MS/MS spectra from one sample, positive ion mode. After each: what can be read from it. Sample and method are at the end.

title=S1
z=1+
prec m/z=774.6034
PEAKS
633.5812 100 [C41H77O4+ (loss of C2H8NO4P)]
774.6007 92 [C43H85NO8P+ precursor]
579.5337 77 [C37H71O4+ (loss of C6H14NO4P)]
551.4980 35
313.2736 15 [C19H37O3+]
694.5375 15 [C37H77NO8P+ (loss of C6H8)]
413.2634 13 [C19H42O7P+]
586.5414 6 [C35H72NO5+ (loss of C8H13O3P)]
301.1403 5 [C11H26O7P+]
691.4246 3
ID: Fragments are those of a phosphatidylethanolamine. Mass fits PE 38:1, C43H84NO8P, as [M+H]+. Retention 7.8 min.

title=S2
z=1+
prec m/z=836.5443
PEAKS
833.7126 100
651.5350 68
777.5638 55
836.5515 18 [C46H79NO10P+ precursor]
184.0724 14
386.2776 13
833.5991 13
385.2738 13 [C25H37O3+]
801.6868 11
636.5466 8 [C39H75NO3P+ (loss of C7H4O7)]
ID: [M+H]+ of PS 40:6, C46H78NO10P (rule-based lipid annotation). Sum composition; the individual chains are not resolved. Retention 7.9 min.

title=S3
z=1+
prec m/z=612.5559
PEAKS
577.5205 100 [C37H69O4+ (loss of H2O + NH3)]
339.2905 65 [C21H39O3+]
313.2746 62 [C19H37O3+]
612.5577 50 [C37H74NO5+ precursor]
595.5322 12 [C37H71O5+ (loss of NH3)]
ID: [M+NH4]+ of DG 16:0_18:1, C37H70O5 (rule-based lipid annotation). Chain lengths come from the fragments; sn-positions and double-bond positions are open. Retention 7.9 min.

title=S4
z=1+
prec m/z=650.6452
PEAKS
632.6346 100 [C42H82NO2+ (loss of H2O)]
264.2685 46 [C18H34N+]
650.6425 20 [C42H84NO3+ precursor]
614.6231 8 [C42H80NO+ (loss of 2 H2O)]
282.2799 6 [C18H36NO+]
352.3567 4 [C23H46NO+]
415.2701 3
252.2697 3
ID: Head-group and chain ions give ceramide: Cer 18:1;O2/24:0, C42H83NO3, [M+H]+. Retention 8.9 min.

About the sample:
Sample metadata: run type: pooled QC
Title: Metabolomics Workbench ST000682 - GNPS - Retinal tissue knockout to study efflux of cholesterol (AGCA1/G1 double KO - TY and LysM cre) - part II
